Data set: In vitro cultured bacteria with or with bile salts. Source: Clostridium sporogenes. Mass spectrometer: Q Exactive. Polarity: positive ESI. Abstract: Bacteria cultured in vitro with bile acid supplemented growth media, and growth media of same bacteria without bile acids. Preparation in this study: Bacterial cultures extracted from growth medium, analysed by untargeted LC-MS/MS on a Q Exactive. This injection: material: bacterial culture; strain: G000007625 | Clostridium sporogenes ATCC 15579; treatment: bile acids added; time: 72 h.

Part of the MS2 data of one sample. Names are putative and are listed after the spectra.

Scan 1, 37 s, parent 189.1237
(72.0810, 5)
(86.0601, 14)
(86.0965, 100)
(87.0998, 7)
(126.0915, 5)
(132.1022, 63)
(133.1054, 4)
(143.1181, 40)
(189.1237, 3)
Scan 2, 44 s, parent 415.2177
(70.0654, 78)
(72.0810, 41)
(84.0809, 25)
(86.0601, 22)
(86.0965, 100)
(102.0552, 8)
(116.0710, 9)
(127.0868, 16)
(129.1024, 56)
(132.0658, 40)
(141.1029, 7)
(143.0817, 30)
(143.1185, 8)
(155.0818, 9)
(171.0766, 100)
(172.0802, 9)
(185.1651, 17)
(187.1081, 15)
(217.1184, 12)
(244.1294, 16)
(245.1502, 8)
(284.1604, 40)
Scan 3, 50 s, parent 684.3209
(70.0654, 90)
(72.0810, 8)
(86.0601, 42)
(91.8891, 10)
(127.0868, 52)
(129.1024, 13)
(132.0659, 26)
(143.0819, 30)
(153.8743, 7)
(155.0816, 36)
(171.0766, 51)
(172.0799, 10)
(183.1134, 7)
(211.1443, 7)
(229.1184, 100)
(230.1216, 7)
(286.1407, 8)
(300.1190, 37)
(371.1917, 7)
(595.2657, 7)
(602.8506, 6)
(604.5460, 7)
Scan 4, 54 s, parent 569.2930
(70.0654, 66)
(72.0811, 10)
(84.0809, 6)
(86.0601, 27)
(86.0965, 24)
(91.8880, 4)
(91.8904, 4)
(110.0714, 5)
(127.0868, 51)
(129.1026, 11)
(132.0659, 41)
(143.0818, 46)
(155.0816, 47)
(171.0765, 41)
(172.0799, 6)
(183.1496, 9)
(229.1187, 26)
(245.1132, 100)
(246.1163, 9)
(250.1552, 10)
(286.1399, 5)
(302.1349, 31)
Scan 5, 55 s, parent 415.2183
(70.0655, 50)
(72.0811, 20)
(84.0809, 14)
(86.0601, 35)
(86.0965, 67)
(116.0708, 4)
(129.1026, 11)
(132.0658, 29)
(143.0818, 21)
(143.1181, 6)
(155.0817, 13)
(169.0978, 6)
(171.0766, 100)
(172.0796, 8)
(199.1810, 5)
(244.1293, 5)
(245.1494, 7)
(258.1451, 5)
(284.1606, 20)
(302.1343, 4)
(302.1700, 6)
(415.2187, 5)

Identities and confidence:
1 (189.1237): C8H17N2O3+; most likely C8H16N2O3 as [M+H]+. No structure assigned. Class: Carboxylic acids and derivatives.
Chance of each structure for C8H16N2O3 [M+H]+: Gly-Ile, CCC(C)C(NC(=O)CN)C(=O)O (0.15); Gly-Leu, CC(C)CC(NC(=O)CN)C(=O)O (0.12); not listed (0.73)
Peak formulas, by exact mass: 189.1237 C8H17N2O3+ precursor; 143.1181 C7H15N2O+; 132.1022 C6H14NO2+; 126.0915 C7H12NO+; 86.0965 C5H12N+; 86.0601 C4H8NO+; 72.0810 C4H10N+
2 (415.2177): C18H31N4O7+; most likely C18H30N4O7 as [M+H]+. No structure assigned. Class: Carboxylic acids and derivatives.
Peak formulas, by exact mass: 284.1604 C13H22N3O4+; 245.1502 C11H21N2O4+; 244.1294 C10H18N3O4+; 217.1184 C9H17N2O4+; 187.1081 C8H15N2O3+; 185.1651 C10H21N2O+; 171.0766 C7H11N2O3+; 155.0818 C7H11N2O2+; 143.1185 C7H15N2O+; 143.0817 C6H11N2O2+; 141.1029 C7H13N2O+; 132.0658 C5H10NO3+; 129.1024 C6H13N2O+; 127.0868 C6H11N2O+; 116.0710 C5H10NO2+; 102.0552 C4H8NO2+; 86.0965 C5H12N+; 86.0601 C4H8NO+; 84.0809 C5H10N+; 72.0810 C4H10N+; 70.0654 C4H8N+
3 (684.3209): C29H46N7O12+; most likely C29H45N7O12 as [M+H]+. No structure assigned. Class: Polypeptides.
Peak formulas, by exact mass: 300.1190 C12H18N3O6+; 229.1184 C10H17N2O4+; 211.1443 C11H19N2O2+; 183.1134 C9H15N2O2+; 171.0766 C7H11N2O3+; 155.0816 C7H11N2O2+; 143.0819 C6H11N2O2+; 132.0659 C5H10NO3+; 129.1024 C6H13N2O+; 127.0868 C6H11N2O+; 86.0601 C4H8NO+; 72.0810 C4H10N+; 70.0654 C4H8N+
4 (569.2930): C25H41N6O9+; most likely C25H40N6O9 as [M+H]+. No structure assigned. Class: Polypeptides.
Peak formulas, by exact mass: 302.1349 C12H20N3O6+; 286.1399 C12H20N3O5+; 250.1552 C13H20N3O2+; 245.1132 C10H17N2O5+; 229.1187 C10H17N2O4+; 183.1496 C10H19N2O+; 171.0765 C7H11N2O3+; 155.0816 C7H11N2O2+; 143.0818 C6H11N2O2+; 132.0659 C5H10NO3+; 129.1026 C6H13N2O+; 127.0868 C6H11N2O+; 110.0714 C5H8N3+; 86.0965 C5H12N+; 86.0601 C4H8NO+; 84.0809 C5H10N+; 72.0811 C4H10N+; 70.0654 C4H8N+
5 (415.2183): C18H31N4O7+; most likely C18H30N4O7 as [M+H]+. No structure assigned. Class: Carboxylic acids and derivatives.
Peak formulas, by exact mass: 415.2187 C18H31N4O7+ precursor; 302.1700 C13H24N3O5+; 302.1343 C12H20N3O6+; 284.1606 C13H22N3O4+; 258.1451 C11H20N3O4+; 245.1494 C11H21N2O4+; 244.1293 C10H18N3O4+; 199.1810 C11H23N2O+; 171.0766 C7H11N2O3+; 169.0978 C8H13N2O2+; 155.0817 C7H11N2O2+; 143.1181 C7H15N2O+; 143.0818 C6H11N2O2+; 132.0658 C5H10NO3+; 129.1026 C6H13N2O+; 116.0708 C5H10NO2+; 86.0965 C5H12N+; 86.0601 C4H8NO+; 84.0809 C5H10N+; 72.0811 C4H10N+; 70.0655 C4H8N+
